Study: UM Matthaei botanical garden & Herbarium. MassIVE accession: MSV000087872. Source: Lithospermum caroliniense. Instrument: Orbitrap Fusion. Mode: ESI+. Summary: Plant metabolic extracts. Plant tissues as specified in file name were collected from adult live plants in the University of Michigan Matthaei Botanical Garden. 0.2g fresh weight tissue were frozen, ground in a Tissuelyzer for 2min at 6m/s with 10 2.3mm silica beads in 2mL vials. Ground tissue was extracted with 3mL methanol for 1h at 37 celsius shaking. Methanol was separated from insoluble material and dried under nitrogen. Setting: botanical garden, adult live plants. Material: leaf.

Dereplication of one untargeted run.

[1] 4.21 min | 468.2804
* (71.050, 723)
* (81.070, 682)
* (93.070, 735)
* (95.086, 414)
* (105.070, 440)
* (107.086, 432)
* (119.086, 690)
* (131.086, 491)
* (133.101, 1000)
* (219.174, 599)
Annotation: Ion C21H42NO10+, likely [M+NH4]+ of C21H38O10; structure open. Estimated probability 0.96.
Peaks: 219.174: C15H23O+; 133.101: C10H13+; 131.086: C10H11+; 119.086: C9H11+; 107.086: C8H11+; 105.070: C8H9+; 95.086: C7H11+; 93.070: C7H9+; 81.070: C6H9+; 71.050: C4H7O+

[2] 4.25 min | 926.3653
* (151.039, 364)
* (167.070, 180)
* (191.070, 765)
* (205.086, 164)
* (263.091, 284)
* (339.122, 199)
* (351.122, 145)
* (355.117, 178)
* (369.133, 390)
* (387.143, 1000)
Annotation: Ion C43H60NO21+, likely [M+NH4]+ of C43H56O21; structure open. Estimated probability 0.95.
Ranked candidates for C43H56O21 [M+NH4]+: COc1cc(C(O)C(CO)Oc2c(OC)cc(C3OCC4C(c5ccc(OC6OC(CO)C(O)C(O)C6O)c(OC)c5)OCC34)cc2OC)ccc1OC1OC(CO)C(O)C(O)C1O: 0.11; other: 0.89
Peaks: 387.143: C21H23O7+; 369.133: C21H21O6+; 355.117: C20H19O6+; 351.122: C21H19O5+; 263.091: C14H15O5+; 205.086: C12H13O3+; 191.070: C11H11O3+; 167.070: C9H11O3+; 151.039: C8H7O3+

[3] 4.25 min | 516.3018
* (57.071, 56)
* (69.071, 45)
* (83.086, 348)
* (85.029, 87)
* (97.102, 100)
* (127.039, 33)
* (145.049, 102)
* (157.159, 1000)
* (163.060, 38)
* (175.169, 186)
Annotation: Ion C22H46NO12+, likely [M+NH4]+ of C22H42O12; structure open. Likely class: Fatty Acyls. Estimated probability 0.95.
Peaks: 175.169: C10H23O2+; 157.159: C10H21O+; 145.049: C6H9O4+; 97.102: C7H13+; 85.029: C4H5O2+; 83.086: C6H11+; 69.071: C5H9+; 57.071: C4H9+

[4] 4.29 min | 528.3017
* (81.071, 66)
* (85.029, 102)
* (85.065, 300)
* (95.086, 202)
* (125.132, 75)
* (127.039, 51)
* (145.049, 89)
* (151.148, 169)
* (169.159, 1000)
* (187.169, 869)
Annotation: Ion C23H46NO12+, likely [M+NH4]+ of C23H42O12; structure open. Estimated probability 0.99.
Peaks: 187.169: C11H23O2+; 169.159: C11H21O+; 151.148: C11H19+; 145.049: C6H9O4+; 127.039: C6H7O3+; 125.132: C9H17+; 95.086: C7H11+; 85.065: C5H9O+; 85.029: C4H5O2+; 81.071: C6H9+

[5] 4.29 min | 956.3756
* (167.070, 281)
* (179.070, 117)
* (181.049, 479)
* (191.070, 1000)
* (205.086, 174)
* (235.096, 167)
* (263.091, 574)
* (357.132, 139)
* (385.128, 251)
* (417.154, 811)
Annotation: Ion C44H62NO22+, likely [M+NH4]+ of C44H58O22; structure open. Likely class: Lignan glycosides. Estimated probability 0.99.
Peaks: 417.154: C22H25O8+; 385.128: C21H21O7+; 357.132: C20H21O6+; 263.091: C14H15O5+; 235.096: C13H15O4+; 205.086: C12H13O3+; 191.070: C11H11O3+; 181.049: C9H9O4+; 179.070: C10H11O3+; 167.070: C9H11O3+

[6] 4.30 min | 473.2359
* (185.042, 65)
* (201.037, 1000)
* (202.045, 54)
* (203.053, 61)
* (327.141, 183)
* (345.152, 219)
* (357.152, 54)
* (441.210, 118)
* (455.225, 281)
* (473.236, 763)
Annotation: Ion C21H38NaO10+, likely [M+Na]+ of C21H38O10; structure open. Estimated probability 0.97.
Peaks: 473.236: C21H38NaO10+ (precursor); 455.225: C21H36NaO9+ (loss of H2O); 441.210: C20H34NaO9+ (loss of CH4O); 357.152: C15H26NaO8+ (loss of C6H12O2); 345.152: C14H26NaO8+ (loss of C7H12O2); 327.141: C14H24NaO7+ (loss of C7H14O3); 203.053: C6H12NaO6+; 201.037: C6H10NaO6+; 185.042: C6H10NaO5+

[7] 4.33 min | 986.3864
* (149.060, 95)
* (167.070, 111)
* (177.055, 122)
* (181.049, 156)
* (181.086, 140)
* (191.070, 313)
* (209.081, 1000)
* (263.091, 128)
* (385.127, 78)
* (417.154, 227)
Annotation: Ion C45H64NO23+, likely [M+NH4]+ of C45H60O23; structure open. Likely class: Lignan glycosides. Estimated probability 0.93.
Peaks: 417.154: C22H25O8+; 263.091: C14H15O5+; 209.081: C11H13O4+; 191.070: C11H11O3+; 181.086: C10H13O3+; 181.049: C9H9O4+; 177.055: C10H9O3+; 167.070: C9H11O3+; 149.060: C9H9O2+

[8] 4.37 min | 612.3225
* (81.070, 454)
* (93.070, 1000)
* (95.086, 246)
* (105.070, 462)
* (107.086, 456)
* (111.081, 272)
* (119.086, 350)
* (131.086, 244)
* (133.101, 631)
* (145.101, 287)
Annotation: Ion C27H50NO14+, likely [M+NH4]+ of C27H46O14; structure open. Estimated probability 0.97.
Peaks: 145.101: C11H13+; 133.101: C10H13+; 131.086: C10H11+; 119.086: C9H11+; 111.081: C7H11O+; 107.086: C8H11+; 105.070: C8H9+; 95.086: C7H11+; 93.070: C7H9+; 81.070: C6H9+

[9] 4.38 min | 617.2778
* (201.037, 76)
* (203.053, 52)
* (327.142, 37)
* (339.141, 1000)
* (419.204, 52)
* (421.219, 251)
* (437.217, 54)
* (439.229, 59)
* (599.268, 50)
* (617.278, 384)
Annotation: Ion C27H46NaO14+, likely [M+Na]+ of C27H46O14; structure open. Estimated probability 0.91.
Peaks: 617.278: C27H46NaO14+ (precursor); 599.268: C27H44NaO13+ (loss of H2O); 439.229: C21H36NaO8+ (loss of C6H10O6); 421.219: C21H34NaO7+ (loss of C6H12O7); 419.204: C21H32NaO7+ (loss of C6H14O7); 339.141: C15H24NaO7+; 203.053: C6H12NaO6+; 201.037: C6H10NaO6+

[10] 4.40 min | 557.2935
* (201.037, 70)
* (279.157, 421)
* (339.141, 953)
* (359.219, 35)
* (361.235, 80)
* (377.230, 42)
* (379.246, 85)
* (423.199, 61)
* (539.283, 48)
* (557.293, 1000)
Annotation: Ion C26H46NaO11+, likely [M+Na]+ of C26H46O11; structure open. Estimated probability 0.97.
Peaks: 557.293: C26H46NaO11+ (precursor); 539.283: C26H44NaO10+ (loss of H2O); 423.199: C20H32NaO8+ (loss of C6H14O3); 379.246: C20H36NaO5+ (loss of C6H10O6); 377.230: C20H34NaO5+ (loss of C6H12O6); 361.235: C20H34NaO4+ (loss of C6H12O7); 339.141: C15H24NaO7+; 279.157: C14H24NaO4+; 201.037: C6H10NaO6+

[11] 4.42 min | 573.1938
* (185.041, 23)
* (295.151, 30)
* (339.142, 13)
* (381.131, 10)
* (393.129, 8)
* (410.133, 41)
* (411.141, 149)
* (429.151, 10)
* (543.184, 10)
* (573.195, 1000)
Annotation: Ion C27H34NaO12+, likely [M+Na]+ of C27H34O12; structure open. Estimated probability 0.92.
Ranked candidates for C27H34O12 [M+Na]+: Tracheloside, COc1ccc(CC2COC(=O)C2(O)Cc2ccc(OC3OC(CO)C(O)C(O)C3O)c(OC)c2)cc1OC: 0.12; Eucommin A, COc1cc(C2OCC3C(c4cc(OC)c(OC5OC(CO)C(O)C(O)C5O)c(OC)c4)OCC23)ccc1O: 0.05; other: 0.83
Peaks: 573.195: C27H34NaO12+ (precursor); 543.184: C26H32NaO11+ (loss of CH2O); 429.151: C21H26NaO8+ (loss of C6H8O4); 411.141: C21H24NaO7+ (loss of C6H10O5); 410.133: C21H23NaO7+•; 381.131: C20H22NaO6+ (loss of C7H12O6); 339.142: C15H24NaO7+; 295.151: C14H24NaO5+; 185.041: C6H10NaO5+

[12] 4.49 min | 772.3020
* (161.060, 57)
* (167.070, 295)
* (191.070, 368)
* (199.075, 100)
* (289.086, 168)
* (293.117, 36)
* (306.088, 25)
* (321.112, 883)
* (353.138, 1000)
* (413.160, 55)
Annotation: Ion C35H50NO18+, likely [M+NH4]+ of C35H46O18; structure open. Likely class: 2-arylbenzofuran flavonoids. Estimated probability 0.97.
Peaks: 413.160: C23H25O7+; 353.138: C21H21O5+; 321.112: C20H17O4+; 289.086: C19H13O3+; 199.075: C13H11O2+; 191.070: C11H11O3+; 167.070: C9H11O3+; 161.060: C10H9O2+

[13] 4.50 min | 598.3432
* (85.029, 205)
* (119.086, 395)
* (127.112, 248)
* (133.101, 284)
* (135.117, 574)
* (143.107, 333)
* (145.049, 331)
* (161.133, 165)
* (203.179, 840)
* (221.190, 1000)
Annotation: Ion C27H52NO13+, likely [M+NH4]+ of C27H48O13; structure open. Estimated probability 0.99.
Peaks: 221.190: C15H25O+; 203.179: C15H23+; 161.133: C12H17+; 145.049: C6H9O4+; 143.107: C8H15O2+; 135.117: C10H15+; 133.101: C10H13+; 127.112: C8H15O+; 119.086: C9H11+; 85.029: C4H5O2+

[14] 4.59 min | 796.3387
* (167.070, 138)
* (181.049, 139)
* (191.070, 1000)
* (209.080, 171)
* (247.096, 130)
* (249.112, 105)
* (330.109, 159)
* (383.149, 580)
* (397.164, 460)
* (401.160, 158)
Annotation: Ion C38H54NO17+, likely [M+NH4]+ of C38H50O17; structure open. Estimated probability 0.99.
Peaks: 401.160: C22H25O7+; 397.164: C23H25O6+; 383.149: C22H23O6+; 330.109: C18H18O6+•; 249.112: C14H17O4+; 247.096: C14H15O4+; 209.080: C11H13O4+; 191.070: C11H11O3+; 181.049: C9H9O4+; 167.070: C9H11O3+

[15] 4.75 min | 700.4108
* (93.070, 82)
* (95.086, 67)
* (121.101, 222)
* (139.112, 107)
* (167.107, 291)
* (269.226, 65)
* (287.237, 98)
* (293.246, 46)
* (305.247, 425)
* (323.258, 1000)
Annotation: Ion C32H62NO15+, likely [M+NH4]+ of C32H58O15; structure open. Likely class: Prenol lipids. Estimated probability 0.94.
Peaks: 323.258: C20H35O3+; 305.247: C20H33O2+; 287.237: C20H31O+; 269.226: C20H29+; 167.107: C10H15O2+; 139.112: C9H15O+; 121.101: C9H13+; 95.086: C7H11+; 93.070: C7H9+

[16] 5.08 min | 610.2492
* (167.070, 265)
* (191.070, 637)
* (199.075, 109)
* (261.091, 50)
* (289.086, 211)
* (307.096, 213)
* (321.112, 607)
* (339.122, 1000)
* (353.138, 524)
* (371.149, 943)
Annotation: Ion C29H40NO13+, likely [M+NH4]+ of C29H36O13; structure open. Likely class: 2-arylbenzofuran flavonoids. Estimated probability 1.00.
Ranked candidates for C29H36O13 [M+NH4]+: COc1cc(C2Oc3c(OC)cc(C=CCO)cc3C2COC(C)=O)cc(OC)c1OC1OC(CO)C(O)C(O)C1O (in silico): 0.12; other: 0.88
Peaks: 371.149: C21H23O6+; 353.138: C21H21O5+; 339.122: C20H19O5+; 321.112: C20H17O4+; 307.096: C19H15O4+; 289.086: C19H13O3+; 261.091: C18H13O2+; 199.075: C13H11O2+; 191.070: C11H11O3+; 167.070: C9H11O3+

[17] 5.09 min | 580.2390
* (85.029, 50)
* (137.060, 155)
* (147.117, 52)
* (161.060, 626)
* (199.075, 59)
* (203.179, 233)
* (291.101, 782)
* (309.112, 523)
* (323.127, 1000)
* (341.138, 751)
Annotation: Ion C28H38NO12+, likely [M+NH4]+ of C28H34O12; structure open. Likely class: 2-arylbenzofuran flavonoids. Estimated probability 0.99.
Ranked candidates for C28H34O12 [M+NH4]+: COc1cc(C2Oc3c(OC)cc(C=CCO)cc3C2COC(C)=O)ccc1OC1OC(CO)C(O)C(O)C1O (in silico): 0.13; other: 0.87
Peaks: 341.138: C20H21O5+; 323.127: C20H19O4+; 309.112: C19H17O4+; 291.101: C19H15O3+; 203.179: C15H23+; 199.075: C13H11O2+; 161.060: C10H9O2+; 147.117: C11H15+; 137.060: C8H9O2+; 85.029: C4H5O2+

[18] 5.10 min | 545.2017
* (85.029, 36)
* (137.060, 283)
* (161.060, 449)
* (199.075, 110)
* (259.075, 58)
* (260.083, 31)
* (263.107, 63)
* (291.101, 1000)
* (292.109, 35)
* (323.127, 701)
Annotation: The ion is C28H33O11+. Likely class: 2-arylbenzofuran flavonoids. Estimated probability 0.99.
Peaks: 323.127: C20H19O4+; 291.101: C19H15O3+; 263.107: C18H15O2+; 259.075: C18H11O2+; 199.075: C13H11O2+; 161.060: C10H9O2+; 137.060: C8H9O2+

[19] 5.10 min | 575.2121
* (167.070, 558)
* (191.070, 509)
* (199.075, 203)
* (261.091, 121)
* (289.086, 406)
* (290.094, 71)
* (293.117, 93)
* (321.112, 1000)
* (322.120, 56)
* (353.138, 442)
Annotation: The ion is C29H35O12+. Estimated probability 0.99.
Peaks: 353.138: C21H21O5+; 321.112: C20H17O4+; 293.117: C19H17O3+; 289.086: C19H13O3+; 261.091: C18H13O2+; 199.075: C13H11O2+; 191.070: C11H11O3+; 167.070: C9H11O3+

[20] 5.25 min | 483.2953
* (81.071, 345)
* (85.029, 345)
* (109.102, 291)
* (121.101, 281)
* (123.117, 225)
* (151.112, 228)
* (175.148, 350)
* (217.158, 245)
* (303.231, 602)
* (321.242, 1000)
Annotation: The ion is C26H43O8+. Estimated probability 0.98.
Peaks: 321.242: C20H33O3+ (loss of C6H10O5); 303.231: C20H31O2+ (loss of C6H12O6); 217.158: C15H21O+; 175.148: C13H19+; 151.112: C10H15O+; 123.117: C9H15+; 121.101: C9H13+; 109.102: C8H13+; 85.029: C4H5O2+; 81.071: C6H9+

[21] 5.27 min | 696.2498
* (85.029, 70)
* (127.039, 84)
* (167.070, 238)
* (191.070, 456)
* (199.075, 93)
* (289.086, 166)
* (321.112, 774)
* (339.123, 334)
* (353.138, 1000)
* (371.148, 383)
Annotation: Ion C32H42NO16+, likely [M+NH4]+ of C32H38O16; structure open. Estimated probability 0.98.
Peaks: 371.148: C21H23O6+; 353.138: C21H21O5+; 339.123: C20H19O5+; 321.112: C20H17O4+; 289.086: C19H13O3+; 199.075: C13H11O2+; 191.070: C11H11O3+; 167.070: C9H11O3+; 127.039: C6H7O3+; 85.029: C4H5O2+

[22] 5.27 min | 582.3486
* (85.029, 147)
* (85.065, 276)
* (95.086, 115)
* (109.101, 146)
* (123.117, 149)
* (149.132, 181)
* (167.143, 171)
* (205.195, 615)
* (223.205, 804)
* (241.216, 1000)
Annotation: Ion C27H52NO12+, likely [M+NH4]+ of C27H48O12; structure open. Estimated probability 0.98.
Peaks: 241.216: C15H29O2+; 223.205: C15H27O+; 205.195: C15H25+; 167.143: C11H19O+; 149.132: C11H17+; 123.117: C9H15+; 109.101: C8H13+; 95.086: C7H11+; 85.065: C5H9O+; 85.029: C4H5O2+

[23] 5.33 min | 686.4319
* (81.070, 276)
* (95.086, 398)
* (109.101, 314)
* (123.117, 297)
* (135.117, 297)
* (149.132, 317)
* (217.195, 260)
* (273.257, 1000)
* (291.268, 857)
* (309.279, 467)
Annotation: Ion C32H64NO14+, likely [M+NH4]+ of C32H60O14; structure open. Estimated probability 0.97.
Peaks: 309.279: C20H37O2+; 291.268: C20H35O+; 273.257: C20H33+; 217.195: C16H25+; 149.132: C11H17+; 135.117: C10H15+; 123.117: C9H15+; 109.101: C8H13+; 95.086: C7H11+; 81.070: C6H9+

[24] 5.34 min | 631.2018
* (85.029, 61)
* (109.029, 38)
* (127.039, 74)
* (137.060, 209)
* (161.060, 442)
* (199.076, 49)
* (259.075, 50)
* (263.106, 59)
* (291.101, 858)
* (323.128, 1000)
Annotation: The ion is C31H35O14+. Estimated probability 0.96.
Peaks: 323.128: C20H19O4+; 291.101: C19H15O3+; 263.106: C18H15O2+; 259.075: C18H11O2+; 199.076: C13H11O2+; 161.060: C10H9O2+; 137.060: C8H9O2+; 127.039: C6H7O3+; 85.029: C4H5O2+

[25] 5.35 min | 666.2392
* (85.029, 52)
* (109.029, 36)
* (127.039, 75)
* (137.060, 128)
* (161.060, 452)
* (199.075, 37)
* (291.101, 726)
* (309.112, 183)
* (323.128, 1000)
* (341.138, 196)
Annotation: Ion C31H40NO15+, likely [M+NH4]+ of C31H36O15; structure open. Likely class: 2-arylbenzofuran flavonoids. Estimated probability 0.95.
Ranked candidates for C31H36O15 [M+NH4]+: COc1cc(C2Oc3c(OC)cc(C=CCOC4OC(COC(=O)CC(=O)O)C(O)C(O)C4O)cc3C2COC(C)=O)ccc1O (in silico): 0.14; other: 0.86
Peaks: 341.138: C20H21O5+; 323.128: C20H19O4+; 309.112: C19H17O4+; 291.101: C19H15O3+; 161.060: C10H9O2+; 137.060: C8H9O2+; 127.039: C6H7O3+; 85.029: C4H5O2+

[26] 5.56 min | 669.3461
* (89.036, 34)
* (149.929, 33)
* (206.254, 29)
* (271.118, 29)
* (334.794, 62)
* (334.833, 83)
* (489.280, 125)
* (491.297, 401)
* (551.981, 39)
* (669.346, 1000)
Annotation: Ion C32H54NaO13+, likely [M+Na]+ of C32H54O13; structure open. Likely class: Prenol lipids. Estimated probability 0.94.
Ranked candidates for C32H54O13 [M+Na]+: Lyciumoside VIII, C=CC(C)(CCC=C(C)CCC=C(C)C(O)CC=C(C)COC1OC(CO)C(O)C(O)C1O)OC1OC(CO)C(O)C(O)C1O: 0.10; other: 0.90
Peaks: 669.346: C32H54NaO13+ (precursor); 491.297: C26H44NaO7+ (loss of C6H10O6); 271.118: C13H19O6+

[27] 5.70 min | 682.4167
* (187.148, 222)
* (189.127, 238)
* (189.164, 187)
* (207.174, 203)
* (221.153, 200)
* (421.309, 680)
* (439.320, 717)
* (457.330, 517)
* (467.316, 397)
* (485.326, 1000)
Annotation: Ion C36H60NO11+, likely [M+NH4]+ of C36H56O11; structure open. Likely class: Prenol lipids. Estimated probability 0.99.
Ranked candidates for C36H56O11 [M+NH4]+: Ilexsaponin A1, CC1CCC2(C(=O)OC3OC(CO)C(O)C(O)C3O)CCC3(C)C(=CCC4C5(C)CCC(O)C(C)(C(=O)O)C5CCC43C)C2C1(C)O: 0.09; CC1CCC2(C(=O)OC3OC(CO)C(O)C(O)C3O)CCC3(C)C(=CCC4C5(C)CC(O)C(O)C(C)(C=O)C5CCC43C)C2C1(C)O: 0.06; other: 0.85
Peaks: 485.326: C30H45O5+ (loss of C6H15NO6); 457.330: C29H45O4+; 439.320: C29H43O3+; 221.153: C14H21O2+; 207.174: C14H23O+; 189.164: C14H21+; 189.127: C13H17O+; 187.148: C14H19+

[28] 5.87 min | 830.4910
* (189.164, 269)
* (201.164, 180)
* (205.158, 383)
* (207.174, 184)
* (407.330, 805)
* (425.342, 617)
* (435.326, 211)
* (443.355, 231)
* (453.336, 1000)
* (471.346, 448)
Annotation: The ion is C42H72NO15+. Likely class: Prenol lipids. Estimated probability 0.96.
Peaks: 471.346: C30H47O4+; 453.336: C30H45O3+; 443.355: C32H45N+•; 435.326: C30H43O2+; 425.342: C29H45O2+; 407.330: C29H43O+; 207.174: C14H23O+; 205.158: C14H21O+; 201.164: C15H21+; 189.164: C14H21+
